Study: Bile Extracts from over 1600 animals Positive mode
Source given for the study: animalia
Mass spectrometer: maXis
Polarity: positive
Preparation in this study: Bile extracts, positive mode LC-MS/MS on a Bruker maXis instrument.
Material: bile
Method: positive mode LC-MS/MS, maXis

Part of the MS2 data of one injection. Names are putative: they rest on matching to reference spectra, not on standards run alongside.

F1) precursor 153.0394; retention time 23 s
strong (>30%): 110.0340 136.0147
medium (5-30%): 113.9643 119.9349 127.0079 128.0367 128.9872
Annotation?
C5H5N4O2+; most likely C5H4N4O2 as [M+H]+. No structure assigned.
Structure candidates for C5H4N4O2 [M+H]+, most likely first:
Oxypurinol, O=c1nc2[nH][nH]cc-2c(=O)[nH]1: 0.48
3a,7-dihydropyrazolo[3,4-d]pyrimidine-4,6-dione, O=C1NC(=O)C2C=NN=C2N1: 0.03
other: 0.49

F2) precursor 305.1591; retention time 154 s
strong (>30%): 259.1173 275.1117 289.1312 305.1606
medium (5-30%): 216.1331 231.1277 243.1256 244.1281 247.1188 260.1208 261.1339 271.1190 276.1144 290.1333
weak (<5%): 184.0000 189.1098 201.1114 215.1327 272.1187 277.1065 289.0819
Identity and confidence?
Main product ions: 289.1312 C14H17N4O3+, 275.1117 C13H15N4O3+, 259.1173 C13H15N4O2+. C15H21N4O3+; most likely C15H20N4O3 as [M+H]+. No structure assigned.
Structure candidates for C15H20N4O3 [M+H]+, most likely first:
COc1cc(Cc2c(C)nc(N)nc2N)cc(OC)c1OC: 0.20
COc1cc(Nc2cc(N(C)C)ncn2)cc(OC)c1OC: 0.06
CNc1ncc(Cc2cc(OC)c(OC)c(OC)c2)c(N)n1: 0.06
other: 0.68

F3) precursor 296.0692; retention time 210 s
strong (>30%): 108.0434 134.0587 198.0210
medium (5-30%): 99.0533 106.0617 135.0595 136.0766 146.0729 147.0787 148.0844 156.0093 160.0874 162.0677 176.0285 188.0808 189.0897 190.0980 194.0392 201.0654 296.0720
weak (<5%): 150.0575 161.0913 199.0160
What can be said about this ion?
C12H13N3O4S, seen as [M+H]+. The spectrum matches Acetyl-sulfamethoxazole, CC(=O)Nc1ccc(S(=O)(=O)Nc2cc(C)on2)cc1 (MSI level 2).

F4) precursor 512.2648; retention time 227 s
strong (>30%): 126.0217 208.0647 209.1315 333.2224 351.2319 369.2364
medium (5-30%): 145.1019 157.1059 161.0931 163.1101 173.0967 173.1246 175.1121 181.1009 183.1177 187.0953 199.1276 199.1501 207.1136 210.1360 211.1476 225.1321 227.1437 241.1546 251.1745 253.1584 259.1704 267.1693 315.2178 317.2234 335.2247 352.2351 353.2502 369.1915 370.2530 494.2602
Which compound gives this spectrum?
Assigned ions: 335.2247 C17H35O4S+, 209.1315 C16H17+, 208.0647 C7H14NO4S+, 126.0217 C2H8NO3S+. Ion formula C26H42NO7S+; adduct and structure open.
Structure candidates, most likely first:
CC(CCC(=O)NCCS(=O)(=O)O)C1CCC2C3C(O)C(O)C4CC(=O)CCC4(C)C3CC(O)C12C as [M+H-H2O]+: 0.05
CC(CCC(=O)NCCS(=O)(=O)O)C1CCC2C3C(O)CC4=CC(=O)CCC4(C)C3CC(O)C12C as [M+H]+ (in silico): 0.05
other: 0.90

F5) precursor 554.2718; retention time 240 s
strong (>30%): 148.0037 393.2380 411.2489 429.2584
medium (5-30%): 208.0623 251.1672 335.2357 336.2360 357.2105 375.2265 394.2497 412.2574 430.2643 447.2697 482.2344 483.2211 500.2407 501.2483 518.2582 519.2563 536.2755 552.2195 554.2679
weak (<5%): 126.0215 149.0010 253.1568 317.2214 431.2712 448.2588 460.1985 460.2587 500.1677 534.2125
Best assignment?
Fragment formulas: 429.2584 C24H38NaO5+, 208.0623 C7H14NO4S+, 126.0215 C2H8NO3S+. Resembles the [M+Na]+ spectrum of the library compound (CC(CCC(=O)NCCS(=O)(=O)O)C1CCC2C3C(O)CC4CC(=O)CCC4(C)C3CC(O)C12C, m/z 536.2652); the precursor differs by +H2O. That gives C26H45NNaO8S+. The formula is firmer than the structure.

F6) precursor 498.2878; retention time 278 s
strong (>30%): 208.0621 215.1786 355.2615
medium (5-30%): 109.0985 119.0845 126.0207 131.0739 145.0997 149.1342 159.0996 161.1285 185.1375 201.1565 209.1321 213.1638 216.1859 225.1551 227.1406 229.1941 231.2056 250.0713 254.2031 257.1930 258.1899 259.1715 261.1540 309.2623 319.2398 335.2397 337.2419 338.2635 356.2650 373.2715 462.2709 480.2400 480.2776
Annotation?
Fragments: 355.2615 C24H35O2+, 215.1786 C16H23+, 208.0621 C7H14NO4S+. Ion formula C26H44NO6S+; adduct and structure open. Likely class: Steroids and steroid derivatives.

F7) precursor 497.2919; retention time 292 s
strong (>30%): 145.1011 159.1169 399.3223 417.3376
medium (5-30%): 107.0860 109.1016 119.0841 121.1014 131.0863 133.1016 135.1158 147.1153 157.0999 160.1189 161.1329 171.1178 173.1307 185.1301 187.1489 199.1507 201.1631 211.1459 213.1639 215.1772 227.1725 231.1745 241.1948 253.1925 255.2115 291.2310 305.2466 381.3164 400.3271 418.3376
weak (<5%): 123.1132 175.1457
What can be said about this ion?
Main product ions: 417.3376 C27H45O3+, 399.3223 C27H43O2+, 213.1639 C16H21+, 159.1169 C12H15+, 147.1153 C11H15+, 145.1011 C11H13+. [M+H-2H2O]+ of CARP toxin (C27H48O8S); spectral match. CC(CCCC(CO)COS(=O)(=O)O)C1CCC2C3C(O)CC4CC(O)CCC4(C)C3CC(O)C12C No standard was run, so an isomer is possible. (Lipids and lipid-like molecules / Steroids and steroid derivatives)

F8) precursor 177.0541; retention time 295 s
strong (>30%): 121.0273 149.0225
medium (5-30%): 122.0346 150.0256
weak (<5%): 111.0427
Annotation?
Ion formula C10H9O3+; adduct and structure open.

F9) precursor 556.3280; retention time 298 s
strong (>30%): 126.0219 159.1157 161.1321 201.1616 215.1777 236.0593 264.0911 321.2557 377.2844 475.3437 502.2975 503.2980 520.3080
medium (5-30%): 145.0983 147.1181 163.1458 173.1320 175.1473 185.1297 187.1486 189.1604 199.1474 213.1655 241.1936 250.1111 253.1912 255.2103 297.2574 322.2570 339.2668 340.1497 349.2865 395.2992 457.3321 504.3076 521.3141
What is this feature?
Main product ions: 520.3080 C29H46NO5S+, 502.2975 C29H44NO4S+, 236.0593 C8H14NO5S+, 215.1777 C16H23+, 201.1616 C15H21+, 126.0219 C2H8NO3S+. Ion formula C29H50NO7S+; adduct and structure open. Likely class: Steroids and steroid derivatives.

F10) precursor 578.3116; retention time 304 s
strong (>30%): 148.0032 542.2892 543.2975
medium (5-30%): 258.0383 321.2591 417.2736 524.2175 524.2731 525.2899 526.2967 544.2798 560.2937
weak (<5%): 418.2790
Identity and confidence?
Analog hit: Taurodeoxycholic acid | CC(CCC(=O)NCCS(=O)(=O)O)C1CCC2C3CCC4CC(O)CCC4(C)C3CC(O)C12C | [M+Na]+ | delta +56.0262 | +C3H4O. Ion C29H49NNaO7S+, neutral C29H49NO7S. Treat the relationship as a lead only.

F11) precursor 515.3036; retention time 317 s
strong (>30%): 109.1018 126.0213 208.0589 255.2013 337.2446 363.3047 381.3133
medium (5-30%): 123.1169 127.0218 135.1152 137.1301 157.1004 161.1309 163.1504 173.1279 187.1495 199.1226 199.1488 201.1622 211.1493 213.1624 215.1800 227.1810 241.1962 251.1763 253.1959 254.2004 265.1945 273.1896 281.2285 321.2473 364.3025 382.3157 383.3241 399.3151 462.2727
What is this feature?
Main product ions: 363.3047 C24H43S+, 215.1800 C16H23+, 187.1495 C11H23S+, 109.1018 C8H13+. Ion formula C27H47O7S+; adduct and structure open. Likely class: Steroids and steroid derivatives.
Structure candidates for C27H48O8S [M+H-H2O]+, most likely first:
CC(CCCC(C)(O)COS(=O)(=O)O)C1CCC2C3C(O)CC4CC(O)CCC4(C)C3CC(O)C12C: 0.24
other: 0.76

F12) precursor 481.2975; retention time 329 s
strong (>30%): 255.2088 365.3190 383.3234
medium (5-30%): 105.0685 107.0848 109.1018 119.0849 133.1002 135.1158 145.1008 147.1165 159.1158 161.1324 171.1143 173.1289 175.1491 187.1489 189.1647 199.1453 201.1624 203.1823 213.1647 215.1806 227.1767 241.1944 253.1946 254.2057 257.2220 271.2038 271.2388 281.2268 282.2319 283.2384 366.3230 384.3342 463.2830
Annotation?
Assigned ions: 365.3190 C24H45S+, 255.2088 C19H27+, 253.1946 C19H25+. Ion formula C27H45O5S+; adduct and structure open. Likely class: Steroids and steroid derivatives.

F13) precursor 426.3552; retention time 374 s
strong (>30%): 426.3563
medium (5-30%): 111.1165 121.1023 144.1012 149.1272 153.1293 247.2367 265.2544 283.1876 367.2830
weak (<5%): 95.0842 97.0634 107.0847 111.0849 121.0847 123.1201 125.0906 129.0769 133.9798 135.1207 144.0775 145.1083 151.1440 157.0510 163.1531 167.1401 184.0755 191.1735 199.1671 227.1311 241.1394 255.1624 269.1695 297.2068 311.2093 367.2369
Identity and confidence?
Main product ions: 367.2830 C22H39O4+, 283.1876 C16H27O4+, 265.2544 C18H33O+, 144.1012 C7H14NO2+, 121.1023 C9H13+, 111.1165 C8H15+. Ion formula C25H48NO4+; adduct and structure open. Likely class: Fatty Acyls.

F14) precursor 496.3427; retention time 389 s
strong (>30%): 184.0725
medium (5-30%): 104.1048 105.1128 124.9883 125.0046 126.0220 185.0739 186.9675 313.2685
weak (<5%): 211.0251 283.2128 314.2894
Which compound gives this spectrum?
Ion formula C24H51NO7P+; adduct and structure open. Likely class: Glycerophospholipids.

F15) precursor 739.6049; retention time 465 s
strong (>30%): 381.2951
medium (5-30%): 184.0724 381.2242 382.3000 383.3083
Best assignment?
Ion formula C42H84NaO8+; adduct and structure open.

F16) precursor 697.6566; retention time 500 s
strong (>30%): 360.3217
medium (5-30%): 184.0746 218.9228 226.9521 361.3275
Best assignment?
Ion formula C44H86N2NaO2+; adduct and structure open. This ion alone may not settle the call.

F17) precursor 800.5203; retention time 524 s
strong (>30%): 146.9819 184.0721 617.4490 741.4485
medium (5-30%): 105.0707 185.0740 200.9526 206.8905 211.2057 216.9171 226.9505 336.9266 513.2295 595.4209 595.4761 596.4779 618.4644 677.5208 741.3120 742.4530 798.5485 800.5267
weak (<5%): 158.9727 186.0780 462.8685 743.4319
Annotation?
Main product ions: 741.4485 C41H67NaO8P+, 146.9819 C2H5NaO4P+. Ion formula C44H76NNaO8P+; adduct and structure open. Likely class: Glycerophospholipids.

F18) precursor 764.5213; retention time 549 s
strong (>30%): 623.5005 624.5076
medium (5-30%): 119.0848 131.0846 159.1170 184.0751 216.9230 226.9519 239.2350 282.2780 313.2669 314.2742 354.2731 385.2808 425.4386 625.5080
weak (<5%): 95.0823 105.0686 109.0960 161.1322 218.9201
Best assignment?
Ion formula C43H75NO8P+; adduct and structure open.
